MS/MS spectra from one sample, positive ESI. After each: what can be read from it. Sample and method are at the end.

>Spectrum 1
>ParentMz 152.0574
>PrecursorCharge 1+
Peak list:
110.0352 (0.136) <C4H4N3O+ loss of CH2N2>
114.0006 (0.026)
131.0932 (0.024)
135.0305 (1.000) <C5H3N4O+ loss of NH3>
148.0448 (0.024)
//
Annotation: The ion is C5H6N5O+. Retention time: 4.4 min.

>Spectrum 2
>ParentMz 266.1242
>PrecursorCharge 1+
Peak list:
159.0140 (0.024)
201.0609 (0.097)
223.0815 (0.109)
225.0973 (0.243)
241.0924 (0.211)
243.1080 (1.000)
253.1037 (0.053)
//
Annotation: No confident match or formula. Retention time: 4.7 min.

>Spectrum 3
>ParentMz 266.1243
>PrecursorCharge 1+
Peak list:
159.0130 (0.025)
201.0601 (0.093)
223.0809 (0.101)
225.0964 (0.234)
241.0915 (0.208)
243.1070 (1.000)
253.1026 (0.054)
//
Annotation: No confident match or formula. Retention time: 4.8 min.

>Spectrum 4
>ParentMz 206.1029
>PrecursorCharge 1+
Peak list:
142.0869 (0.031)
146.0817 (0.630) <C6H12NO3+ loss of C2H4O2>
160.0974 (1.000) <C7H14NO3+ loss of CH2O2>
188.0925 (0.477) <C8H14NO4+ loss of H2O>
//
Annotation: The ion is C8H16NO5+. Likely class: Carboxylic acids and derivatives. Retention time: 4.9 min.

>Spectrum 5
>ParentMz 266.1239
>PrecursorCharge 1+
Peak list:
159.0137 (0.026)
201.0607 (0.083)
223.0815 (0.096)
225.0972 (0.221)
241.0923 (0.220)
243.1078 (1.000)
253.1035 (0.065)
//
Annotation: Unassigned. Retention time: 5.3 min.

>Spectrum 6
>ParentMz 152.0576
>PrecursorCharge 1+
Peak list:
110.0351 (0.198) <C4H4N3O+ loss of CH2N2>
124.0762 (0.033)
135.0305 (1.000) <C5H3N4O+ loss of NH3>
136.0151 (0.039)
//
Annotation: The ion is C5H6N5O+. Likely class: Imidazopyrimidines. Retention time: 5.7 min.

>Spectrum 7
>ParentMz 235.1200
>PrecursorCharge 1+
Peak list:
110.0714 (0.903) <C5H8N3+>
122.0716 (0.031)
138.0666 (0.097) <C6H8N3O+ loss of C5H7NO>
162.1031 (1.000) <C9H12N3+ loss of C2H3NO2>
166.0616 (0.853) <C7H8N3O2+ loss of C4H7N>
179.1072 (0.397)
190.0981 (0.177) <C10H12N3O+ loss of CH3NO>
191.1286 (0.030)
207.1245 (0.811) <C10H15N4O+ loss of CO>
217.1090 (0.268) <C11H13N4O+ loss of H2O>
218.0929 (0.046)
//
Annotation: Level 3: C11H14N4O2 | [M+H]+ | Cyclo(his-pro) or isomer | O=C1NC(Cc2cnc[nH]2)C(=O)N2CCCC12. (Carboxylic acids and derivatives). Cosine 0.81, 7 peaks. Retention time: 6.3 min.

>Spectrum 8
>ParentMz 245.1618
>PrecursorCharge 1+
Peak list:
113.0704 (0.053) <C5H9N2O+>
115.0865 (0.197) <C5H11N2O+>
116.0700 (0.044) <C5H10NO2+>
126.0911 (0.027)
137.0703 (0.028)
139.0871 (0.083) <C7H11N2O+>
141.1024 (0.142) <C7H13N2O+>
157.0973 (0.427) <C7H13N2O2+ loss of C3H8N2O>
158.0814 (1.000) <C7H12NO3+ loss of C3H9N3>
158.1284 (0.027)
159.1125 (0.043) <C7H15N2O2+ loss of C3H6N2O>
175.1084 (0.160) <C7H15N2O3+ loss of C3H6N2>
181.0973 (0.312) <C9H13N2O2+ loss of CH8N2O>
183.0762 (0.054)
183.1131 (0.060) <C9H15N2O2+ loss of CH6N2O>
186.1227 (0.021)
195.1129 (0.055)
200.1033 (0.316) <C8H14N3O3+ loss of C2H7N>
203.1504 (0.255) <C8H19N4O2+ loss of C2H2O>
213.1235 (0.293)
227.0852 (0.131)
227.1399 (0.074)
227.1502 (0.071) <C10H19N4O2+ loss of H2O>
228.1346 (0.597) <C10H18N3O3+ loss of NH3>
//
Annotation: Ion C10H21N4O3+, likely [M+H]+ of C10H20N4O3; structure open. Likely class: Carboxylic acids and derivatives. Retention time: 6.6 min.

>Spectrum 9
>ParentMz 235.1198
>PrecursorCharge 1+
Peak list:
110.0717 (0.932) <C5H8N3+>
122.0717 (0.022)
138.0669 (0.084)
162.1035 (1.000)
166.0620 (0.897) <C7H8N3O2+ loss of C4H7N>
179.1076 (0.239)
190.0985 (0.189) <C10H12N3O+ loss of CH3NO>
191.1298 (0.035)
207.1250 (0.775) <C10H15N4O+ loss of CO>
217.1096 (0.270) <C11H13N4O+ loss of H2O>
218.0932 (0.050)
//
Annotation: C11H14N4O2, [M+H]+: Cyclo(his-pro) or an isomer (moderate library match). O=C1NC(Cc2cnc[nH]2)C(=O)N2CCCC12. Compound class: Carboxylic acids and derivatives. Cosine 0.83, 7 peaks. Retention time: 6.7 min.

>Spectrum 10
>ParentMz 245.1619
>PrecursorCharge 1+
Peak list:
113.0712 (0.049) <C5H9N2O+>
115.0866 (0.232) <C5H11N2O+>
116.0712 (0.042) <C5H10NO2+>
139.0876 (0.111) <C7H11N2O+>
141.1028 (0.156) <C7H13N2O+>
143.0815 (0.023)
157.0974 (0.479) <C7H13N2O2+ loss of C3H8N2O>
158.0814 (1.000) <C7H12NO3+ loss of C3H9N3>
168.0661 (0.056)
175.1077 (0.329) <C7H15N2O3+ loss of C3H6N2>
181.0975 (0.853) <C9H13N2O2+ loss of CH8N2O>
182.0825 (0.041)
183.0769 (0.090)
185.0924 (0.040)
187.1189 (0.025)
197.1007 (0.087)
200.1033 (0.328) <C8H14N3O3+ loss of C2H7N>
203.1509 (0.244)
209.1010 (0.182)
213.1252 (0.055)
214.1186 (0.104) <C9H16N3O3+ loss of CH5N>
227.0861 (0.063)
227.1113 (0.144)
227.1382 (0.056)
227.1513 (0.077) <C10H19N4O2+ loss of H2O>
228.1344 (0.604) <C10H18N3O3+ loss of NH3>
//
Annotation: Ion C10H21N4O3+, likely [M+H]+ of C10H20N4O3; structure open. Likely class: Carboxylic acids and derivatives. Retention time: 7.0 min.

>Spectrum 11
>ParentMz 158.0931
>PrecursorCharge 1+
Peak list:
112.0870 (1.000) <C5H10N3+ loss of CH2O2>
113.0711 (0.034)
115.0868 (0.123) <C5H11N2O+ loss of HNCO>
116.0706 (0.045) <C5H10NO2+ loss of CH2N2>
141.0662 (0.137) <C6H9N2O2+ loss of NH3>
//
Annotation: Ion C6H12N3O2+, likely [M+H]+ of C6H11N3O2; structure open. Likely class: Carboxylic acids and derivatives. Retention time: 7.1 min.
Structure candidates for C6H11N3O2 [M+H]+, most likely first: 2-amino-5-(cyanoamino)pentanoic acid, N#CNCCCC(N)C(=O)O: 0.39 | NC1=NCCCC(C(=O)O)N1: 0.10 | not listed: 0.51

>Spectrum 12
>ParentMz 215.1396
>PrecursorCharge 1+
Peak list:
111.0918 (0.116) <C6H11N2+>
126.0917 (0.039)
129.1027 (1.000) <C6H13N2O+ loss of C4H6O2>
159.0312 (0.031)
171.1135 (0.192) <C8H15N2O2+ loss of C2H4O>
183.1128 (0.023)
197.1119 (0.037)
197.1294 (0.161) <C10H17N2O2+ loss of H2O>
198.1241 (0.027)
215.1398 (0.033) <C10H19N2O3+ precursor>
//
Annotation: Ion C10H19N2O3+, likely [M+H]+ of C10H18N2O3; structure open. Retention time: 7.4 min.

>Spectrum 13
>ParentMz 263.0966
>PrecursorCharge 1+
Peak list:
115.0213 (0.059) <C5H7OS+>
122.0717 (0.008)
148.0751 (0.010)
149.0825 (0.139) <C7H9N4+>
199.0973 (0.030) <C11H11N4+ loss of CH4OS>
200.1067 (0.020)
216.0596 (0.011) <C11H10N3S+ loss of CH5NO>
221.9373 (0.013)
222.0695 (0.037) <C10H12N3OS+ loss of C2H3N>
229.1096 (0.013) <C12H13N4O+ loss of H2S>
230.1178 (0.010)
232.0782 (0.272)
233.0651 (0.006)
233.0859 (0.208) <C11H13N4S+ loss of CH2O>
245.0861 (0.138) <C12H13N4S+ loss of H2O>
263.0966 (1.000) <C12H15N4OS+ precursor>
//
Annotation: [M+H]+ of C12H14N4OS: Thiochrome, CC1=C(CCO)SC2=Nc3nc(C)ncc3CN21. Likely class: Diazines. Retention time: 7.6 min.
Structure candidates for C12H14N4OS [M+H]+, most likely first: Thiochrome, CC1=C(CCO)SC2=Nc3nc(C)ncc3CN21: 0.93 | not listed: 0.07

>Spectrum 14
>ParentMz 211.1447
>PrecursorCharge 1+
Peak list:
135.0921 (0.267) <C8H11N2+ loss of C3H8O2>
136.1004 (0.020)
149.1078 (0.124) <C9H13N2+ loss of C2H6O2>
179.1185 (1.000) <C10H15N2O+ loss of CH4O>
193.0999 (0.022)
193.1342 (0.167) <C11H17N2O+ loss of H2O>
211.1440 (0.033) <C11H19N2O2+ precursor>
//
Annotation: Tentative composition C11H19N2O2+. Retention time: 7.8 min.

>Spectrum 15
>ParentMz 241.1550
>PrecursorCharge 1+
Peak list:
111.0919 (0.030)
112.0759 (0.031)
122.0968 (0.261) <C8H12N+>
123.0810 (0.021)
128.1073 (0.047) <C7H14NO+>
139.1237 (0.026)
140.1076 (0.149)
164.1077 (0.063) <C10H14NO+ loss of C2H7NO2>
181.1343 (0.179)
182.1185 (0.093)
196.0977 (0.113) <C10H14NO3+ loss of C2H7N>
199.1449 (1.000) <C10H19N2O2+ loss of C2H2O>
223.1451 (0.037)
//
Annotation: Ion C12H21N2O3+, likely [M+H]+ of C12H20N2O3; structure open. Retention time: 7.8 min.

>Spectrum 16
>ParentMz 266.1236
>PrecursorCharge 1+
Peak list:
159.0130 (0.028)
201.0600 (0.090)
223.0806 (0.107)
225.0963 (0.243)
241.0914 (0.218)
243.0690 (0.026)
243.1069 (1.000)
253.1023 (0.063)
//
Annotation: No confident match or formula. Retention time: 7.9 min.

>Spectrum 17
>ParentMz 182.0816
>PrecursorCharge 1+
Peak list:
136.0758 (0.282) <C8H10NO+ loss of CH2O2>
139.9821 (0.111)
165.0548 (1.000) <C9H9O3+ loss of NH3>
//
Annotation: Ion C9H12NO3+, likely [M+H]+ of C9H11NO3; structure open. Retention time: 8.0 min.
Structure candidates for C9H11NO3 [M+H]+, most likely first: Tyrosine, NC(Cc1ccc(O)cc1)C(=O)O: 0.37 | 2-[(2-hydroxyphenyl)methylamino]acetic acid, O=C(O)CNCc1ccccc1O: 0.04 | not listed: 0.59

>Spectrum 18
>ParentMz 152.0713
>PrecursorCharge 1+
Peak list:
110.0600 (1.000) <C6H8NO+ loss of C2H2O>
121.0648 (0.363)
125.0597 (0.107) <C7H9O2+ loss of HCN>
134.0600 (0.040) <C8H8NO+ loss of H2O>
//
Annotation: The ion is C8H10NO2+. Retention time: 8.1 min.
Structure candidates for C8H9NO2 [M+H]+, most likely first: Acetaminophen, CC(=O)Nc1ccc(O)cc1: 0.32 | 2-Acetamidophenol, CC(=O)Nc1ccccc1O: 0.07 | 3-Acetamidophenol, CC(=O)Nc1cccc(O)c1: 0.04 | not listed: 0.57

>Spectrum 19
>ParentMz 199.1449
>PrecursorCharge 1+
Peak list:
112.0761 (0.125) <C6H10NO+ loss of C4H9NO>
112.1132 (0.049)
114.0917 (0.175) <C6H12NO+ loss of C4H7NO>
122.0968 (0.500) <C8H12N+ loss of C2H7NO2>
123.0805 (0.072) <C8H11O+ loss of C2H8N2O>
123.0932 (0.023)
124.0767 (0.035)
130.0874 (0.048)
137.1081 (0.077) <C8H13N2+ loss of C2H6O2>
139.1237 (0.191) <C8H15N2+ loss of C2H4O2>
140.1076 (1.000)
141.0924 (0.051)
142.0866 (0.071) <C7H12NO2+ loss of C3H7N>
151.1238 (0.079) <C9H15N2+ loss of CH4O2>
155.0838 (0.033)
157.1342 (0.072) <C8H17N2O+ loss of C2H2O>
164.1087 (0.021)
167.1187 (0.255) <C9H15N2O+ loss of CH4O>
171.1501 (0.236) <C9H19N2O+ loss of CO>
181.1343 (0.600)
182.1180 (0.097)
//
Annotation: The ion is C10H19N2O2+. Retention time: 8.3 min.

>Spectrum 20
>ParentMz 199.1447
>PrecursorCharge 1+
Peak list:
112.0756 (0.116) <C6H10NO+ loss of C4H9NO>
112.1120 (0.040) <C7H14N+ loss of C3H5NO2>
114.0912 (0.157) <C6H12NO+ loss of C4H7NO>
122.0963 (0.438) <C8H12N+ loss of C2H7NO2>
123.0800 (0.044) <C8H11O+ loss of C2H8N2O>
124.0751 (0.025)
125.1070 (0.029)
130.0859 (0.033)
137.1076 (0.118) <C8H13N2+ loss of C2H6O2>
139.1229 (0.197) <C8H15N2+ loss of C2H4O2>
140.1069 (0.851)
141.0908 (0.045) <C8H13O2+ loss of C2H6N2>
142.0860 (0.103) <C7H12NO2+ loss of C3H7N>
151.1229 (0.236) <C9H15N2+ loss of CH4O2>
157.1337 (0.062) <C8H17N2O+ loss of C2H2O>
167.1177 (0.048) <C9H15N2O+ loss of CH4O>
171.1492 (0.182) <C9H19N2O+ loss of CO>
181.1334 (1.000)
182.1174 (0.122)
//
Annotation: The ion is C10H19N2O2+. Retention time: 8.7 min.

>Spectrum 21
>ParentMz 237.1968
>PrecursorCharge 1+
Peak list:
119.0854 (0.140) <C9H11+>
121.1010 (0.049) <C9H13+>
126.1277 (0.032)
135.1169 (0.020)
138.1277 (0.105) <C9H16N+ loss of C5H9NO>
140.1069 (0.230)
156.1380 (0.040) <C9H18NO+ loss of C5H7N>
161.1325 (0.580) <C12H17+ loss of C2H8N2O>
168.1385 (0.022)
178.0861 (0.022)
178.1590 (1.000) <C12H20N+ loss of C2H5NO>
180.1382 (0.580) <C11H18NO+ loss of C3H7N>
219.1857 (0.075) <C14H23N2+ loss of H2O>
220.1694 (0.045) <C14H22NO+ loss of NH3>
//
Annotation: Tentative composition C14H25N2O+. Retention time: 9.1 min.

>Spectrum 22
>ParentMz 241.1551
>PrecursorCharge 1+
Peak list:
111.0919 (0.032)
112.0758 (0.251) <C6H10NO+>
122.0967 (0.367) <C8H12N+>
123.0807 (0.052) <C8H11O+>
130.0865 (0.079) <C6H12NO2+>
139.1234 (0.060) <C8H15N2+>
140.1074 (0.386)
142.0867 (0.055) <C7H12NO2+ loss of C5H9NO>
164.1075 (0.092) <C10H14NO+ loss of C2H7NO2>
181.1341 (0.561)
182.1180 (0.198)
197.1292 (0.089) <C10H17N2O2+ loss of C2H4O>
199.1446 (1.000) <C10H19N2O2+ loss of C2H2O>
223.1446 (0.165) <C12H19N2O2+ loss of H2O>
//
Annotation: Ion C12H21N2O3+, likely [M+H]+ of C12H20N2O3; structure open. Retention time: 9.3 min.

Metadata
Organism: Actinomycetes
Sample metadata: extract: dichloromethane/methanol
Dataset: T ISH SEVEN STRAIN MODELLING
